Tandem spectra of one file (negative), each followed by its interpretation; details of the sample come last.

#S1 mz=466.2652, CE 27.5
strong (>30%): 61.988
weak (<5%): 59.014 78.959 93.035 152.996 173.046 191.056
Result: Unassigned.

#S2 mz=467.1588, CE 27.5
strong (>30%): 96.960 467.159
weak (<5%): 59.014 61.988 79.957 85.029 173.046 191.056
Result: Likely formula C19H32O11S ([M-H]-, ion C19H31O11S-).
Assigned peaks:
  m/z 467.159 C19H31O11S- precursor
  m/z 191.056 C7H11O6-
  m/z 96.960 HO4S-

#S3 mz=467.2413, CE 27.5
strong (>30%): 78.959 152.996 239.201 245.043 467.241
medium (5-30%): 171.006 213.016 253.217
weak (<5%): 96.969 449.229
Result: LPG 15:1, C21H41O9P, [M-H]-; lysophosphatidylglycerol by its class-specific fragments.
Assigned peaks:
  m/z 467.241 C21H40O9P- precursor
  m/z 239.201 C15H27O2-
  m/z 171.006 C3H8O6P-
  m/z 152.996 C3H6O5P-
  m/z 96.969 H2O4P-
  m/z 78.959 O3P-

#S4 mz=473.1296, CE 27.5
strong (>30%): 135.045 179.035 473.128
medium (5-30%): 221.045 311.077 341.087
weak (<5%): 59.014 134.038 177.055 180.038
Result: Likely formula C20H26O13 ([M-H]-, ion C20H25O13-).
Assigned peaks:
  m/z 473.128 C20H25O13- precursor
  m/z 311.077 C14H15O8- (C6H10O5 lost)
  m/z 179.035 C9H7O4-
  m/z 135.045 C8H7O2-
  m/z 59.014 C2H3O2-

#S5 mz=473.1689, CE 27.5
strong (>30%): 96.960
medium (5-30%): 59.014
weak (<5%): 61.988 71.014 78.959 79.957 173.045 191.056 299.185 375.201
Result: Unassigned.

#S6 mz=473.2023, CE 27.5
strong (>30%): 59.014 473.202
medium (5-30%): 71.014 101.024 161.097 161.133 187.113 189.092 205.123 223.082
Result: Likely formula C22H34O11 ([M-H]-, ion C22H33O11-).
Assigned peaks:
  m/z 473.202 C22H33O11- precursor
  m/z 223.082 C8H15O7-
  m/z 205.123 C13H17O2-
  m/z 189.092 C12H13O2-
  m/z 187.113 C13H15O-
  m/z 161.133 C12H17-
  m/z 161.097 C11H13O-
  m/z 101.024 C4H5O3-
  m/z 71.014 C3H3O2-
  m/z 59.014 C2H3O2-

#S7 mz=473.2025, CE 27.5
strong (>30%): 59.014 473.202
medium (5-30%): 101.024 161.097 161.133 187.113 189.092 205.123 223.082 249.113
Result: Composition C22H33O11-; not identified further.
Assigned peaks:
  m/z 473.202 C22H33O11- precursor
  m/z 223.082 C8H15O7-
  m/z 205.123 C13H17O2-
  m/z 189.092 C12H13O2-
  m/z 187.113 C13H15O-
  m/z 161.133 C12H17-
  m/z 161.097 C11H13O-
  m/z 101.024 C4H5O3-
  m/z 59.014 C2H3O2-

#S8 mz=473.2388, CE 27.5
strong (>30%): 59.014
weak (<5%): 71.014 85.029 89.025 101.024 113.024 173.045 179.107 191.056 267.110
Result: Tentative composition C23H37O10-.
Assigned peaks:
  m/z 59.014 C2H3O2-

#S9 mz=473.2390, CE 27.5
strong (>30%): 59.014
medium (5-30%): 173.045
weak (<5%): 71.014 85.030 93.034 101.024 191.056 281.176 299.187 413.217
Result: Tentative composition C23H37O10-.
Assigned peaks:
  m/z 173.045 C7H9O5-
  m/z 93.034 C6H5O-
  m/z 59.014 C2H3O2-

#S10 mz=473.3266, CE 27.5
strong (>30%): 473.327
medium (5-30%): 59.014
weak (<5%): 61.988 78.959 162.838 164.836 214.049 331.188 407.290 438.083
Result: No annotation.

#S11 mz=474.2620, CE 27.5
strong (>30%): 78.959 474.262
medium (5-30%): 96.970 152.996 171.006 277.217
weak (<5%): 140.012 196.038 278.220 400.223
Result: Lipid: LPE 18:3 (C23H42NO7P, [M-H]-).
Assigned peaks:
  m/z 474.262 C23H41NO7P- precursor
  m/z 171.006 C3H8O6P-
  m/z 152.996 C3H6O5P-
  m/z 96.970 H2O4P-
  m/z 78.959 O3P-

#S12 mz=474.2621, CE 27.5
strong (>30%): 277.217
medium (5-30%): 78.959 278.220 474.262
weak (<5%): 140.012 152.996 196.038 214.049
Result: Lipid: LPE 18:3 (C23H42NO7P, [M-H]-). The chain is known only by its carbons and double bonds.
Assigned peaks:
  m/z 474.262 C23H41NO7P- precursor
  m/z 78.959 O3P-

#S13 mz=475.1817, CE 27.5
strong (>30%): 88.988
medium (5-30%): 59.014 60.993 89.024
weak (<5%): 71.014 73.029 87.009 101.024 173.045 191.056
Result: The ion is best explained as C21H31O12-.
Assigned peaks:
  m/z 89.024 C3H5O3-
  m/z 88.988 C2HO4-
  m/z 71.014 C3H3O2-
  m/z 60.993 CHO3-
  m/z 59.014 C2H3O2-

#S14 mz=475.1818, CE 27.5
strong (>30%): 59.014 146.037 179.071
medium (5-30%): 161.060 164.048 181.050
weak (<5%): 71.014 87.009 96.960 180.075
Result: Composition C21H31O12-; not identified further.
Ranked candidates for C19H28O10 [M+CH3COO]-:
  COc1cc(C=CCO)ccc1OC(CO)COC1OC(CO)C(O)C(O)C1O 0.24
  COc1cc(C=CCOC(CO)COC2OC(CO)C(O)C(O)C2O)ccc1O 0.04
  something else 0.72
Assigned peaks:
  m/z 181.050 C9H9O4-
  m/z 179.071 C10H11O3-
  m/z 164.048 C9H8O3-•
  m/z 161.060 C10H9O2-
  m/z 146.037 C9H6O2-•
  m/z 59.014 C2H3O2-

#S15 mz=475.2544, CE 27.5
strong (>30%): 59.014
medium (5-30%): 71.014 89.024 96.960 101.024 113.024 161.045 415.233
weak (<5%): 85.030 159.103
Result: Composition C23H39O10-; not identified further.
Assigned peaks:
  m/z 415.233 C21H35O8- (C2H4O2 lost)
  m/z 161.045 C6H9O5-
  m/z 159.103 C8H15O3-
  m/z 113.024 C5H5O3-
  m/z 101.024 C4H5O3-
  m/z 89.024 C3H5O3-
  m/z 85.030 C4H5O2-
  m/z 71.014 C3H3O2-
  m/z 59.014 C2H3O2-

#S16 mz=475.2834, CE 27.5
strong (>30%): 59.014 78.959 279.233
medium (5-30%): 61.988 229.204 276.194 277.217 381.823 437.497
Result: No annotation.

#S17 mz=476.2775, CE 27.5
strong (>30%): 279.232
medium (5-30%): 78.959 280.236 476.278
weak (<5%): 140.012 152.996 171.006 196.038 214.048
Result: Level 3: LPE 18:2 | C23H44NO7P | [M-H]-. Double-bond position and branching are not determined.
Assigned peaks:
  m/z 476.278 C23H43NO7P- precursor
  m/z 78.959 O3P-

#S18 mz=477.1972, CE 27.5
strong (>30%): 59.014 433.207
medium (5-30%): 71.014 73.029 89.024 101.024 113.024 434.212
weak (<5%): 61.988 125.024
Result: Likely formula C21H34O12 ([M-H]-, ion C21H33O12-).
Assigned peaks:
  m/z 125.024 C6H5O3-
  m/z 113.024 C5H5O3-
  m/z 101.024 C4H5O3-
  m/z 89.024 C3H5O3-
  m/z 73.029 C3H5O2-
  m/z 71.014 C3H3O2-
  m/z 59.014 C2H3O2-

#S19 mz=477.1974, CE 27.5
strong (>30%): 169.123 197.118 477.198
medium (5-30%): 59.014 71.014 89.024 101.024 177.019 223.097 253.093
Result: Likely formula C21H34O12 ([M-H]-, ion C21H33O12-).
Assigned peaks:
  m/z 477.198 C21H33O12- precursor
  m/z 223.097 C12H15O4-
  m/z 197.118 C11H17O3-
  m/z 177.019 C9H5O4-
  m/z 169.123 C10H17O2-
  m/z 101.024 C4H5O3-
  m/z 89.024 C3H5O3-
  m/z 71.014 C3H3O2-
  m/z 59.014 C2H3O2-

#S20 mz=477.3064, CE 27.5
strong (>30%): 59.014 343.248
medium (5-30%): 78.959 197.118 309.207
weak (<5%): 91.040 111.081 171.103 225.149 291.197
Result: Unassigned.

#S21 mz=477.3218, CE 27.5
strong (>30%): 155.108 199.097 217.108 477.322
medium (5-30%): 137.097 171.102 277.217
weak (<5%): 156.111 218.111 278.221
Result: Composition C28H45O6-; not identified further. Class: Fatty Acyls.
Assigned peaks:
  m/z 477.322 C28H45O6- precursor
  m/z 217.108 C10H17O5-
  m/z 199.097 C10H15O4-
  m/z 171.102 C9H15O3-
  m/z 155.108 C9H15O2-
  m/z 137.097 C9H13O-

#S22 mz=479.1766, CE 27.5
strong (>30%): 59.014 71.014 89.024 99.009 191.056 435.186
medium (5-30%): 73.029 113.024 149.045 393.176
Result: Composition C20H31O13-; not identified further.
Assigned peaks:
  m/z 393.176 C17H29O10- (C3H2O3 lost)
  m/z 191.056 C7H11O6-
  m/z 149.045 C5H9O5-
  m/z 113.024 C5H5O3-
  m/z 99.009 C4H3O3-
  m/z 89.024 C3H5O3-
  m/z 73.029 C3H5O2-
  m/z 71.014 C3H3O2-
  m/z 59.014 C2H3O2-

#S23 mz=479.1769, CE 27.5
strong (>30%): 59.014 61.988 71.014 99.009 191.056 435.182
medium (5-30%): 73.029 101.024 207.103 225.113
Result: Composition C20H31O13-; not identified further.
Assigned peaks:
  m/z 225.113 C12H17O4-
  m/z 207.103 C12H15O3-
  m/z 191.056 C7H11O6-
  m/z 101.024 C4H5O3-
  m/z 99.009 C4H3O3-
  m/z 73.029 C3H5O2-
  m/z 71.014 C3H3O2-
  m/z 59.014 C2H3O2-

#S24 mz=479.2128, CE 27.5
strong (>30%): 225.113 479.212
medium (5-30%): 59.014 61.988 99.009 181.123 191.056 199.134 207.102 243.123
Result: Composition C21H35O12-; not identified further.
Assigned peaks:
  m/z 479.212 C21H35O12- precursor
  m/z 225.113 C12H17O4-
  m/z 207.102 C12H15O3-
  m/z 199.134 C11H19O3-
  m/z 191.056 C7H11O6-
  m/z 181.123 C11H17O2-
  m/z 99.009 C4H3O3-
  m/z 59.014 C2H3O2-

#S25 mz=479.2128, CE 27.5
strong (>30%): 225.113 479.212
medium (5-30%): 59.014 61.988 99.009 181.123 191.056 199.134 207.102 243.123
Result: Composition C21H35O12-; not identified further.
Assigned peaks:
  m/z 479.212 C21H35O12- precursor
  m/z 225.113 C12H17O4-
  m/z 207.102 C12H15O3-
  m/z 199.134 C11H19O3-
  m/z 191.056 C7H11O6-
  m/z 181.123 C11H17O2-
  m/z 99.009 C4H3O3-
  m/z 59.014 C2H3O2-

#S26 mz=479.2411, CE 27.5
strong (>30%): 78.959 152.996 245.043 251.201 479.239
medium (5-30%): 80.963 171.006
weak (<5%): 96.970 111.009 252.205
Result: LPG 16:2, C22H41O9P, [M-H]-; lysophosphatidylglycerol by its class-specific fragments.
Assigned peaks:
  m/z 479.239 C22H40O9P- precursor
  m/z 251.201 C16H27O2-
  m/z 171.006 C3H8O6P-
  m/z 152.996 C3H6O5P-
  m/z 111.009 C5H3O3-
  m/z 96.970 H2O4P-
  m/z 78.959 O3P-

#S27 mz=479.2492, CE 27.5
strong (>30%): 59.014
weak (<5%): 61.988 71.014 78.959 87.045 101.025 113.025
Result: Not annotated.

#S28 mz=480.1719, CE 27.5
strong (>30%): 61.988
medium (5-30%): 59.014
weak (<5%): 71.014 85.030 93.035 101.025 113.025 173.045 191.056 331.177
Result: Formula only (level 4): ion C19H30NO13-; adduct uncertain.
Assigned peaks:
  m/z 59.014 C2H3O2-

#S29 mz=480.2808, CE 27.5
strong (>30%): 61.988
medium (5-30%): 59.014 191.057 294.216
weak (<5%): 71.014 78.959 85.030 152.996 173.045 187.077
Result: No confident match or formula.

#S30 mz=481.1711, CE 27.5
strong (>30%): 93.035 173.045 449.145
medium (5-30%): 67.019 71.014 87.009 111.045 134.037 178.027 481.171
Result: Likely formula C23H30O11 ([M-H]-, ion C23H29O11-).
Assigned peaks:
  m/z 481.171 C23H29O11- precursor
  m/z 178.027 C9H6O4-•
  m/z 173.045 C7H9O5-
  m/z 134.037 C8H6O2-•
  m/z 111.045 C6H7O2-
  m/z 93.035 C6H5O-
  m/z 87.009 C3H3O3-
  m/z 71.014 C3H3O2-
  m/z 67.019 C4H3O-

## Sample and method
Source given for the study: Calystegia hederacea
MS platform: Q Exactive
Title: Reference metabolome of Calystegia hederacea, several tissues, redundant spectra removed
